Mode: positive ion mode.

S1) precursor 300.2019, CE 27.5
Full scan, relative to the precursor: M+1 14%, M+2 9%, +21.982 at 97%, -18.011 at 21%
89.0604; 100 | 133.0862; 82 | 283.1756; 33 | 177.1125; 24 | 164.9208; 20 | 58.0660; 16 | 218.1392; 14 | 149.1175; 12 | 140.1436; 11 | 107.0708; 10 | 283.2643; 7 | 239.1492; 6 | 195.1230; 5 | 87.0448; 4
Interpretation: Best structure, with high confidence: Hexaethylene glycol, OCCOCCOCCOCCOCCOCCO (C12H26O7, [M+NH4]+). Class: Organooxygen compounds. Retention 0.9 min.
Fragment ions: 87.0448 C4H7O2+; 89.0604 C4H9O2+; 107.0708 C4H11O3+; 133.0862 C6H13O3+; 149.1175 C7H17O3+; 195.1230 C8H19O5+; 218.1392 C10H20NO4+; 239.1492 C10H23O6+; 283.1756 C12H27O7+
Ranked candidates for C12H26O7 [M+NH4]+: Hexaethylene glycol, OCCOCCOCCOCCOCCOCCO (0.93); something else (0.07)

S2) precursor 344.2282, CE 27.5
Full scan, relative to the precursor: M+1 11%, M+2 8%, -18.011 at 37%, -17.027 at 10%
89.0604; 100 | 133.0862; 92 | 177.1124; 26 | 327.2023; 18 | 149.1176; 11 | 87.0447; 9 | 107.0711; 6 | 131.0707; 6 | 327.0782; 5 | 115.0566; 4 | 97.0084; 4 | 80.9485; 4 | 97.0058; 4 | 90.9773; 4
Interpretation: Best structure, with high confidence: heptaethylene glycol, OCCOCCOCCOCCOCCOCCOCCO (C14H30O8, [M+NH4]+). Class: Organooxygen compounds. Retention 0.9 min.
Fragment ions: 87.0447 C4H7O2+; 89.0604 C4H9O2+; 107.0711 C4H11O3+; 131.0707 C6H11O3+; 133.0862 C6H13O3+; 149.1176 C7H17O3+; 177.1124 C8H17O4+; 327.2023 C14H31O8+
Ranked candidates for C14H30O8 [M+NH4]+: heptaethylene glycol, OCCOCCOCCOCCOCCOCCOCCO (0.93); something else (0.07)

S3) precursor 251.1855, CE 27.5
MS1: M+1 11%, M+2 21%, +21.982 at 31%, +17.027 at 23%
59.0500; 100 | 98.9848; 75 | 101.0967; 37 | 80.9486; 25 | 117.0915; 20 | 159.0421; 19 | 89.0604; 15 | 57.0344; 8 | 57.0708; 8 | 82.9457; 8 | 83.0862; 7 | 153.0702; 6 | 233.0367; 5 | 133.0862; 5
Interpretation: C12H27O5+; most likely C12H26O5 as [M+H]+. No structure assigned. Class: Organooxygen compounds. Retention 1.1 min.
Fragment ions: 57.0344 C3H5O+; 57.0708 C4H9+; 59.0500 C3H7O+; 83.0862 C6H11+; 89.0604 C4H9O2+; 101.0967 C6H13O+; 117.0915 C6H13O2+; 133.0862 C6H13O3+
Ranked candidates for C12H26O5 [M+H]+: Tetrapropylene glycol, CC(O)COC(C)COC(C)COC(C)CO (0.31); 1-[2-[2-(2-hydroxypropoxy)propoxy]propoxy]propan-2-ol, CC(O)COCC(C)OCC(C)OCC(C)O (0.06); 3-[3-[3-(3-hydroxypropoxy)propoxy]propoxy]propan-1-ol, OCCCOCCCOCCCOCCCO (0.05); CC(O)COC(C)COCC(C)OCC(C)O (0.03); something else (0.55)

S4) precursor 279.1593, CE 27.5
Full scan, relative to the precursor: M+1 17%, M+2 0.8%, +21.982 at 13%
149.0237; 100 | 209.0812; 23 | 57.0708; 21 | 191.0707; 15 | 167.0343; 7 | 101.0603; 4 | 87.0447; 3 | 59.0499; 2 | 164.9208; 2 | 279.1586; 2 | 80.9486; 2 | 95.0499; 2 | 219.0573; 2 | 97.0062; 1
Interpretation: C16H23O4+; most likely C16H22O4 as [M+H]+. No structure assigned. Retention 1.1 min.
Fragment ions: 57.0708 C4H9+; 101.0603 C5H9O2+; 149.0237 C8H5O3+; 167.0343 C8H7O4+; 191.0707 C11H11O3+; 209.0812 C11H13O4+; 279.1586 precursor
Ranked candidates for C16H22O4 [M+H]+: 2-O-pentan-2-yl 1-O-propyl benzene-1,2-dicarboxylate, CCCOC(=O)c1ccccc1C(=O)OC(C)CCC (0.06); Dibutyl phthalate, CCCCOC(=O)c1ccccc1C(=O)OCCCC (0.04); Diisobutyl phthalate, CC(C)COC(=O)c1ccccc1C(=O)OCC(C)C (0.03); something else (0.87)

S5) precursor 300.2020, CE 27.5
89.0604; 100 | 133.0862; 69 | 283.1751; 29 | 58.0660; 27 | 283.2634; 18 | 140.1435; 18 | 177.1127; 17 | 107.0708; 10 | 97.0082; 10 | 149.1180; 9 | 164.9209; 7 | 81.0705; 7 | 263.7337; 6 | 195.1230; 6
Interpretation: Ion formula C12H30NO7+; adduct and structure open. Class: Organooxygen compounds. Retention 1.1 min.
Fragment ions: 81.0705 C6H9+; 89.0604 C4H9O2+; 107.0708 C4H11O3+; 133.0862 C6H13O3+; 149.1180 C7H17O3+; 195.1230 C8H19O5+; 283.1751 C12H27O7+

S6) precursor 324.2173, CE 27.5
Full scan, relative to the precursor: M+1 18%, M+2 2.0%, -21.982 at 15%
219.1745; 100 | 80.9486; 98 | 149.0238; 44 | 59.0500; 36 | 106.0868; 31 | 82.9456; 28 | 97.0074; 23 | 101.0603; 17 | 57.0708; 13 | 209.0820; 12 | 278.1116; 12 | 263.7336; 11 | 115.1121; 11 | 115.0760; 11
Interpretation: Ion formula C18H30NO4+; adduct and structure open. Class: Benzene and substituted derivatives. Retention 1.2 min.
Fragment ions: 57.0708 C4H9+; 59.0500 C3H7O+; 101.0603 C5H9O2+; 115.0760 C6H11O2+; 115.1121 C7H15O+; 149.0238 C8H5O3+; 209.0820 C11H13O4+; 219.1745 C15H23O+

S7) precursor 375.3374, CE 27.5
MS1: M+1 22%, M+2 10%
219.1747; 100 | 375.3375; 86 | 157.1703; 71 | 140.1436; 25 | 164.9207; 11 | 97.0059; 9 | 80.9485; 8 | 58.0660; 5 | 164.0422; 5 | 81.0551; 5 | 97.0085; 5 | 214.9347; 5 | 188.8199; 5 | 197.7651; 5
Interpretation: C24H43N2O+; most likely C24H42N2O as [M+H]+. No structure assigned. Class: Benzene and substituted derivatives. Retention 1.2 min.
Fragment ions: 58.0660 C3H8N+; 140.1436 C9H18N+; 157.1703 C9H21N2+; 219.1747 C15H23O+; 375.3375 precursor
Ranked candidates for C24H42N2O [M+H]+: CC1(C)CC(NCc2cc(C(C)(C)C)c(O)c(C(C)(C)C)c2)CC(C)(C)N1 (0.48); CC1(C)CC(NCc2cc(C(C)(C)C)cc(C(C)(C)C)c2O)CC(C)(C)N1 (0.11); something else (0.41)

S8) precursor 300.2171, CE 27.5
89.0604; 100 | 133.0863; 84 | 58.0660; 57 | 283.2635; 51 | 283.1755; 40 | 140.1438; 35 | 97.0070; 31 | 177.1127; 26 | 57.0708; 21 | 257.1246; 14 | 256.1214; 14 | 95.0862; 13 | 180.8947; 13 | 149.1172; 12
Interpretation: Ion formula C16H30NO4+; adduct and structure open. Retention 1.2 min.
Fragment ions: 57.0708 C4H9+; 95.0862 C7H11+; 149.1172 C7H17O3+

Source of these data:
Acquired on: Thermo Q Exactive Orbitrap
Study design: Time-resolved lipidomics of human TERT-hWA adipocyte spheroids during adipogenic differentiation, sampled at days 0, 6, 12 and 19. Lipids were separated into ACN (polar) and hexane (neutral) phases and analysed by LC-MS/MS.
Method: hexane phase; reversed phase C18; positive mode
Run type: blank
Data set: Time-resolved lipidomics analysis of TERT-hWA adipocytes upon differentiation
